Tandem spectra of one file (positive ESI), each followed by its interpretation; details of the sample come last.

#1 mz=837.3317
205.0860 100 C12H13O3+
173.0597 46 C11H9O2+
167.0703 42 C9H11O3+
217.0861 35 C13H13O3+
330.1096 34 C18H18O6+•
235.0965 20 C13H15O4+
265.1072 17 C14H17O5+
190.0625 15 C11H10O3+•
383.1489 14 C22H23O6+
206.0893 14
401.1606 12 C22H25O7+
315.0863 11 C17H15O6+
145.0649 11 C10H9O+
247.0961 10 C14H15O4+
331.1152 10
351.1220 7 C21H19O5+
203.0701 7 C12H11O3+
81.0340 7 C5H5O+
174.0631 7
181.0500 6 C9H9O4+
187.0755 5 C12H11O2+
219.1018 5 C13H15O3+
Interpretation: Ion formula C44H53O16+; adduct and structure open. Estimated probability 1.00. It comes off at 164 s.
Structure candidates for C22H26O8 [2M+H]+, most likely first: syringaresinol, COc1cc(C2OCC3C(c4cc(OC)c(O)c(OC)c4)OCC23)cc(OC)c1O, p=0.30; other, p=0.70

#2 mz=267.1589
209.1172 100 C12H17O3+ (loss of C3H6O)
267.1585 50 precursor
249.1483 26 C15H21O3+ (loss of H2O)
125.0599 18 C7H9O2+
210.1205 15
191.1066 15 C12H15O2+ (loss of C3H8O2)
167.1066 12 C10H15O2+
149.0961 11 C10H13O+
101.0601 10 C5H9O2+
121.1014 10 C9H13+
231.1378 10 C15H19O2+ (loss of 2 H2O)
123.0806 10 C8H11O+
99.0445 9 C5H7O2+
189.1273 8 C13H17O+ (loss of C2H6O3)
207.1379 7 C13H19O2+ (loss of C2H4O2)
163.1116 7 C11H15O+
197.1171 6 C11H17O3+ (loss of C4H6O)
107.0858 6 C8H11+
250.1516 6
111.0808 5 C7H11O+
93.0703 5 C7H9+
145.1012 5 C11H13+
Interpretation: Ion formula C15H23O4+; adduct and structure open. Estimated probability 1.00. It comes off at 164 s.

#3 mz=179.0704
147.0441 100 C9H7O2+ coumaroyl acylium
179.0703 70 precursor
161.0597 59 C10H9O2+ (loss of H2O)
119.0494 30 C8H7O+ (loss of C2H4O2)
133.0649 20 C9H9O+ (loss of CH2O2)
105.0703 14 C8H9+ (loss of C2H2O3)
148.0473 12
91.0547 11 C7H7+ benzyl/tropylium
123.0442 9 C7H7O2+ (piece *c1ccc(O)c(OC)c1)
162.0630 8
95.0496 5 C6H7O+ (loss of C4H4O2)
171.0651 5
146.0363 4
133.1012 4
121.1014 3
120.0525 3
161.0957 3
Interpretation: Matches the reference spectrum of Coniferyl aldehyde. Formula C10H10O3, ion [M+H]+, structure C(=O)C=Cc1ccc(O)c(OC)c1. It comes off at 164 s.

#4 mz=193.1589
135.1169 100 C10H15+ (loss of C3H6O)
193.1587 72 precursor
119.0857 55 C9H11+ (loss of C4H10O)
109.1015 47 C8H13+ (loss of C5H8O)
175.1481 45 C13H19+ (loss of H2O)
133.1012 44 C10H13+ (loss of C3H8O)
107.0859 36 C8H11+ (loss of C5H10O)
95.0859 35 C7H11+ (loss of C6H10O)
161.0596 34
137.0961 29 C9H13O+ (loss of C4H8)
105.0702 29 C8H9+ (loss of C5H12O)
121.1013 26 C9H13+ (loss of C4H8O)
133.0649 23
135.0805 22 C9H11O+ (loss of C4H10)
123.0805 19 C8H11O+ (loss of C5H10)
93.0704 18 C7H9+
99.0444 17
149.1325 16 C11H17+ (loss of C2H4O)
109.0651 16 C7H9O+ (loss of C6H12)
136.1201 14
81.0704 14 C6H9+
135.0441 13
Interpretation: Ion formula C13H21O+; adduct and structure open. Estimated probability 1.00. It comes off at 165 s.

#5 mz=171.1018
97.1016 100 C7H13+ (loss of C2H2O3)
83.0861 56 C6H11+ (loss of C3H4O3)
125.0963 31 C8H13O+ (loss of CH2O2)
107.0859 23 C8H11+ (loss of CH2O2 + H2O)
79.0549 17 C6H7+ (loss of C3H8O3)
81.0705 16 C6H9+ (loss of C3H6O3)
98.1049 10
155.1066 6
83.0498 6 C5H7O+ (loss of C4H8O2)
89.0715 6
93.0704 5 C7H9+ (loss of C2H6O3)
95.0860 5 C7H11+ (loss of C2H4O3)
148.9771 5
84.0894 4
111.0808 4
135.0805 4
109.1015 3
117.0701 3
126.0997 3
Interpretation: Ion formula C9H15O3+; adduct and structure open. Estimated probability 1.00. It comes off at 167 s.

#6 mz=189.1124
125.0963 100 C8H13O+ (loss of CH2O2 + H2O)
97.1016 94 C7H13+ (loss of C2H4O4)
189.1121 45 precursor
83.0861 30 C6H11+
107.0859 23 C8H11+ (loss of CH6O4)
133.1012 13
126.0996 11
98.1050 9
81.0705 9 C6H9+
135.0805 8 C9H11O+ (loss of 3 H2O)
153.0909 6 C9H13O2+ (loss of 2 H2O)
79.0549 6 C6H7+
171.1019 6 C9H15O3+ (loss of H2O)
93.0704 5 C7H9+ (loss of C2H8O4)
143.1067 5 C8H15O2+ (loss of CH2O2)
167.9768 5
131.0856 4
145.1011 4
173.1324 4
105.0703 3
119.0860 3
Interpretation: Likely formula C9H16O4 ([M+H]+, ion C9H17O4+). Estimated probability 0.95. It comes off at 169 s.
Structure candidates for C9H16O4 [M+H]+, most likely first: Azelaic acid, O=C(O)CCCCCCCC(=O)O, p=0.50; 3-ethylheptanedioic acid, CCC(CCCC(=O)O)CC(=O)O, p=0.03; 3,4-dimethylheptanedioic acid, CC(CCC(=O)O)C(C)CC(=O)O, p=0.03; other, p=0.44

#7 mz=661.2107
181.0494 100 C9H9O4+
177.0545 32 C10H9O3+
151.0390 17 C8H7O3+
182.0528 11
301.1070 8 C17H17O5+
199.0602 6 C9H11O5+
325.0912 6 C15H17O8+
149.0597 6 C9H9O2+
273.1117 5 C16H17O4+
155.0704 4 C8H11O3+
178.0578 4
181.0275 3
Interpretation: Ion formula C32H37O15+; adduct and structure open. Estimated probability 0.98. It comes off at 172 s.

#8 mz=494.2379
107.0495 100 C7H7O+
133.0648 65 C9H9O+
297.1483 20 C19H21O3+
191.1066 12 C12H15O2+
177.0909 11 C11H13O2+
149.0596 9 C9H9O2+
108.0527 8
134.0682 7
315.1586 5 C19H23O4+
298.1516 5
165.0909 4 C10H13O2+
Interpretation: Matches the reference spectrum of 1,7-bis(4-hydroxyphenyl)-5-[(2R,3R,4S,5S,6R)-3,4,5-trihydroxy-6-(hydroxymethyl)oxan-2-yl]oxyheptan-3-one. Formula C25H32O9, ion [M+NH4]+, structure O=C(CCc1ccc(O)cc1)CC(CCc1ccc(O)cc1)OC1OC(CO)C(O)C(O)C1O. Stereochemistry is not determined. Compound class: Phenylpropanoids and polyketides > Diarylheptanoids. It comes off at 174 s.

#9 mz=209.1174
99.0444 100 C5H7O2+
191.1066 85 C12H15O2+ (loss of H2O)
149.0597 79 C9H9O2+ (loss of C3H8O)
109.0651 69 C7H9O+
163.1116 58 C11H15O+ (loss of CH2O2)
145.1011 56 C11H13+ (loss of CH2O2 + H2O)
151.0753 50 C9H11O2+ (loss of C3H6O)
107.0858 35 C8H11+
95.0860 35 C7H11+
93.0703 34 C7H9+
153.0909 33 C9H13O2+ (loss of C3H4O)
121.0650 32 C8H9O+ (loss of C4H8O2)
123.0806 29 C8H11O+ (loss of C4H6O2)
81.0704 29 C6H9+
133.1011 28 C10H13+ (loss of C2H4O3)
95.0496 26 C6H7O+
149.0960 25 C10H13O+ (loss of C2H4O2)
105.0702 25 C8H9+
121.1013 24 C9H13+ (loss of C3H4O3)
151.1117 24 C10H15O+ (loss of C2H2O2)
177.0548 24
105.0338 23 C7H5O+
Interpretation: Ion formula C12H17O3+; adduct and structure open. Estimated probability 1.00. It comes off at 175 s.

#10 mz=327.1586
137.0597 100 C8H9O2+
163.0752 73 C10H11O2+
133.0648 40 C9H9O+
151.0753 17 C9H11O2+
131.0492 15 C9H7O+
295.1325 14 C19H19O3+ (loss of CH4O)
327.1575 11 precursor
164.0787 10
138.0630 10
211.0752 9 C14H11O2+
135.0804 9 C9H11O+
145.0647 8 C10H9O+
121.0649 7 C8H9O+
263.1063 5 C18H15O2+ (loss of C2H8O2)
103.0546 5 C8H7+
99.0444 5 C5H7O2+
134.0682 4
109.0651 4 C7H9O+
175.0753 4
105.0702 4
125.0961 4
296.1361 3
Interpretation: Ion formula C20H23O4+; adduct and structure open. Estimated probability 1.00. It comes off at 176 s.
Structure candidates, most likely first: Secoisolariciresinol, COc1cc(CC(CO)C(CO)Cc2ccc(O)c(OC)c2)ccc1O as [M+H-2H2O]+, p=0.30; COc1ccc2c(c1)CC(C1COc3ccc(OC)cc3C1)CO2 as [M+H]+, p=0.03; other, p=0.67

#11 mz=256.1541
102.0917 100
123.1170 56 C9H15+
193.1382 54
107.0495 46 C7H7O+
95.0860 45 C7H11+
81.0705 35 C6H9+
202.1074 34 C9H16NO4+ (loss of C4H6)
121.1014 21 C9H13+
179.1068 20 C11H15O2+ (loss of C2H7NO2)
241.1431 20
137.0960 19 C9H13O+
99.0445 18 C5H7O2+
93.0703 18 C7H9+
221.1170 17 C13H17O3+ (loss of H2O + NH3)
149.0599 16
239.1278 16 C13H19O4+ (loss of NH3)
181.1226 16 C11H17O2+ (loss of C2H5NO2)
119.0858 15 C9H11+
95.0495 15 C6H7O+
141.0910 15 C8H13O2+
129.0563 14
101.0601 14 C5H9O2+
Interpretation: Ion formula C13H22NO4+; adduct and structure open. Estimated probability 0.96. It comes off at 177 s.

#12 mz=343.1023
181.0494 100 C9H9O4+
137.0597 15 C8H9O2+
182.0528 11
163.0752 7 C10H11O2+
325.0915 7 C15H17O8+ (loss of H2O)
81.0340 6 C5H5O+
140.0467 6
155.0702 5 C8H11O3+
199.0600 5 C9H11O5+
85.0290 4
109.0287 4
133.0648 3
Interpretation: Ion formula C15H19O9+; adduct and structure open. Estimated probability 1.00. It comes off at 178 s.

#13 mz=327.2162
125.0963 100 C8H13O+
107.0859 98 C8H11+
137.0598 95 C8H9O2+
93.0704 73 C7H9+
163.0753 70 C10H11O2+
99.0445 70 C5H7O2+
109.0651 65 C7H9O+
95.0496 47 C6H7O+
83.0497 38 C5H7O+
81.0705 36 C6H9+
95.0860 36 C7H11+
105.0703 36 C8H9+
133.0649 34 C9H9O+
133.1012 34 C10H13+
85.0654 33 C5H9O+
123.0806 32 C8H11O+
143.1066 31 C8H15O2+
101.0601 28 C5H9O2+
149.0961 27 C10H13O+
135.0805 26 C9H11O+
163.1116 25 C11H15O+
119.0858 24 C9H11+
Interpretation: Likely formula C18H30O5 ([M+H]+, ion C18H31O5+). Estimated probability 0.95. It comes off at 180 s.

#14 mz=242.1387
196.1332 100 C11H18NO2+ (loss of CH2O2)
242.1384 24 precursor
168.1382 18 C10H18NO+ (loss of C2H2O3)
197.1365 14
123.1170 12 C9H15+
143.1067 12 C8H15O2+ (loss of C4H5NO2)
207.1379 9
125.0962 8 C8H13O+
95.0860 8 C7H11+
81.0705 8 C6H9+
133.1012 6 C10H13+
225.1475 6
123.0807 6 C8H11O+
182.1538 5
130.0500 5 C5H8NO3+
107.0859 5 C8H11+
99.0445 5 C5H7O2+
111.0808 4 C7H11O+
209.1534 4
151.1117 4 C10H15O+ (loss of C2H5NO3)
93.0703 4 C7H9+
121.1013 4 C9H13+
Interpretation: Likely formula C12H19NO4 ([M+H]+, ion C12H20NO4+). Estimated probability 0.79. It comes off at 182 s.
Structure candidates for C12H19NO4 [M+H]+, most likely first: CCC(C)(C)C(=O)C(=O)N1CCCC1C(=O)O, p=0.07; CCCCCCC(=O)N1C(=O)CCC1C(=O)O (in silico), p=0.04; other, p=0.89

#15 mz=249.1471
249.1499 100 precursor
191.1062 10 C12H15O2+ (loss of C3H6O)
145.1014 8 C11H13+
99.0445 7 C5H7O2+
231.1379 6 C15H19O2+ (loss of H2O)
171.1165 6 C13H15+ (loss of C2H6O3)
131.0855 6 C10H11+
173.0962 6 C12H13O+ (loss of C3H8O2)
233.1531 5
107.0870 5
123.0806 5 C8H11O+
109.0652 5 C7H9O+
133.1013 5 C10H13+
159.0806 4 C11H11O+ (loss of C4H10O2)
95.0859 4 C7H11+
149.0963 4 C10H13O+
93.0703 4 C7H9+
105.0703 4 C8H9+
175.1117 4 C12H15O+ (loss of C3H6O2)
121.0653 4 C8H9O+
189.1272 4 C13H17O+ (loss of C2H4O2)
85.0653 4 C5H9O+
Interpretation: Precursor ion composition C15H21O3+; no structure assigned. It comes off at 182 s.

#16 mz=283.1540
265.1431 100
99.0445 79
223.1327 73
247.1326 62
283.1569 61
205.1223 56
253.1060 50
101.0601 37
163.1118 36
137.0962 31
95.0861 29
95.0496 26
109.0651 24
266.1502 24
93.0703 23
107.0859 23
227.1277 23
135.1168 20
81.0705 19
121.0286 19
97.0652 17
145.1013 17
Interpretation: No annotation. It comes off at 184 s.

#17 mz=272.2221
90.0554 100 C3H8NO2+
99.0445 57 C5H7O2+
255.1223 32
95.0860 30 C7H11+
109.1016 25 C8H13+
81.0704 22 C6H9+
107.0857 18 C8H11+
123.0805 17 C8H11O+
231.0994 17
86.0971 16 C5H12N+
169.0877 15
109.0661 15
141.0908 15 C8H13O2+
205.0815 15
93.0704 15 C7H9+
119.0871 14
130.0862 14 C6H12NO2+
140.1070 14 C8H14NO+
127.0755 14 C7H11O2+
105.0713 13
237.1530 13
155.1064 13 C9H15O2+
Interpretation: Ion formula C15H30NO3+; adduct and structure open. Estimated probability 0.98. It comes off at 185 s.

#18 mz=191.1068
191.1061 100 precursor
145.1012 91 C11H13+ (loss of CH2O2)
133.1012 87 C10H13+ (loss of C2H2O2)
109.0651 86 C7H9O+ (loss of C5H6O)
105.0702 69 C8H9+ (loss of C4H6O2)
161.0597 66 C10H9O2+ (loss of C2H6)
133.0648 48 C9H9O+ (loss of C3H6O)
119.0857 42 C9H11+ (loss of C3H4O2)
131.0856 40 C10H11+ (loss of C2H4O2)
167.9769 34
147.1167 31 C11H15+ (loss of CO2)
107.0858 31 C8H11+ (loss of C4H4O2)
173.1321 31
163.1118 26 C11H15O+ (loss of CO)
173.0961 24 C12H13O+ (loss of H2O)
95.0495 22 C6H7O+ (loss of C6H8O)
93.0704 22 C7H9+ (loss of C5H6O2)
135.0804 21 C9H11O+ (loss of C3H4O)
149.0959 20 C10H13O+ (loss of C2H2O)
139.9823 20
121.1015 16 C9H13+ (loss of C3H2O2)
149.1325 15
Interpretation: Ion formula C12H15O2+; adduct and structure open. Estimated probability 1.00. It comes off at 186 s.

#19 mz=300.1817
265.1432 100 C15H21O4+ (loss of H2O + NH3)
183.1015 69 C10H15O3+
99.0445 62 C5H7O2+
223.1328 61 C13H19O3+ (loss of C2H7NO2)
283.1534 53 C15H23O5+ (loss of NH3)
247.1322 45 C15H19O3+ (loss of 2 H2O + NH3)
132.0291 43
106.0866 40
93.0704 39 C7H9+
107.0494 38 C7H7O+
95.0860 37 C7H11+
205.1223 37 C13H17O2+ (loss of C2H9NO3)
241.0859 36
137.0960 33 C9H13O+
139.0754 30 C8H11O2+
97.0652 30 C6H9O+
81.0705 30 C6H9+
101.0601 29 C5H9O2+
95.0495 28 C6H7O+
121.0649 28 C8H9O+
188.0920 27 C8H14NO4+
109.0652 27 C7H9O+
Interpretation: Ion formula C15H26NO5+; adduct and structure open. Estimated probability 1.00. It comes off at 188 s.

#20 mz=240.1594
222.1486 100 C13H20NO2+ (loss of H2O)
154.1225 71 C9H16NO+ (loss of C4H6O2)
240.1591 60 precursor
194.1537 30 C12H20NO+ (loss of CH2O2)
87.0446 15 C4H7O2+
223.1517 15
86.0606 14 C4H8NO+
166.0860 10 C9H12NO2+ (loss of C4H10O)
137.0961 8 C9H13O+
84.0449 8 C4H6NO+
109.1015 8 C8H13+
95.0860 8 C7H11+
155.1260 7
123.1169 7 C9H15+
123.0804 6 C8H11O+
99.0444 6 C5H7O2+
95.0496 5 C6H7O+
81.0704 5 C6H9+
98.0605 5 C5H8NO+
195.1573 5
93.0704 5 C7H9+
99.0808 5 C6H11O+
Interpretation: Ion formula C13H22NO3+; adduct and structure open. Estimated probability 1.00. It comes off at 188 s.

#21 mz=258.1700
155.1066 100 C9H15O2+
86.0606 46 C4H8NO+
104.0710 35 C4H10NO2+
95.0860 32 C7H11+
240.1592 26 C13H22NO3+ (loss of H2O)
169.0413 25
137.0961 19 C9H13O+
109.1015 17 C8H13+
258.1696 16 precursor
222.1488 14 C13H20NO2+ (loss of 2 H2O)
119.0858 13 C9H11+
156.1100 12
87.0446 8 C4H7O2+
93.0703 7 C7H9+
154.1225 6 C9H16NO+
225.1484 6
85.0290 5 C4H5O2+
241.1626 4
194.1542 4 C12H20NO+ (loss of CH2O2 + H2O)
99.0808 4
113.0599 4
Interpretation: Likely formula C13H23NO4 ([M+H]+, ion C13H24NO4+). Estimated probability 0.88. It comes off at 188 s.

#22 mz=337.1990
337.1981 100 precursor
99.0445 5 C5H7O2+
109.0650 4 C7H9O+
123.0807 4 C8H11O+
95.0497 4 C6H7O+
125.0963 4 C8H13O+
107.0860 4 C8H11+
153.0909 4 C9H13O2+
319.1944 3
149.0962 3 C10H13O+
135.0822 3
95.0860 3 C7H11+
93.0703 3 C7H9+
85.0654 3 C5H9O+
151.0752 3 C9H11O2+
165.0905 2 C10H13O2+
111.0807 2 C7H11O+
97.0653 2 C6H9O+
81.0704 2 C6H9+
119.0856 2 C9H11+
133.1012 2 C10H13+
125.0601 2 C7H9O2+
Interpretation: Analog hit: FA 18:3;O2 | [M+H-H2O]+ | delta +43.9898 | +CO2. That gives C19H29O5+. The formula is firmer than the structure. It comes off at 189 s.

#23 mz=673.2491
181.0495 100 C9H9O4+
151.0390 51 C8H7O3+
182.0528 11
137.0597 8 C8H9O2+
169.0494 6 C8H9O4+
313.0912 5 C14H17O8+
199.0598 5 C9H11O5+
325.0911 4
155.0702 3
Interpretation: Ion formula C34H41O14+; adduct and structure open. Estimated probability 0.97. It comes off at 190 s.

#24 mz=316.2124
106.0866 100 C4H12NO2+
107.0495 65 C7H7O+
88.0762 58 C4H10NO+
298.2010 53 C16H28NO4+ (loss of H2O)
316.2123 24 precursor
255.1586 18 C14H23O4+ (loss of C2H7NO)
299.2047 13
133.0650 11 C9H9O+
280.1411 10
227.1275 10 C12H19O4+ (loss of C4H11NO)
81.0705 9 C6H9+
99.0445 8 C5H7O2+
283.1541 8
109.0652 8 C7H9O+
125.0962 8 C8H13O+
187.1119 8 C13H15O+
259.1302 7
147.0802 7 C10H11O+
147.1167 7 C11H15+
163.1117 6 C11H15O+
169.0861 6 C9H13O3+
95.0860 6 C7H11+
Interpretation: Ion formula C16H30NO5+; adduct and structure open. Estimated probability 0.94. It comes off at 190 s.

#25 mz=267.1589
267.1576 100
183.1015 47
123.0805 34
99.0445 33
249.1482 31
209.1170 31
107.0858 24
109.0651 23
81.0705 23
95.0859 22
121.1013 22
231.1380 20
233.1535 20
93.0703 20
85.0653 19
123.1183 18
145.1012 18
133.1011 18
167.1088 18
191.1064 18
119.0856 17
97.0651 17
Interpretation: No confident match or formula. It comes off at 193 s.

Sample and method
Organism: Homo sapiens
Mass spectrometer: Q Exactive
Preparation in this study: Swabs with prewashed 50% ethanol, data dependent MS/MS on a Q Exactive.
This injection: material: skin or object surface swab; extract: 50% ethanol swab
Title: MS Group 4 Person 4.1 through 4.4
Accession: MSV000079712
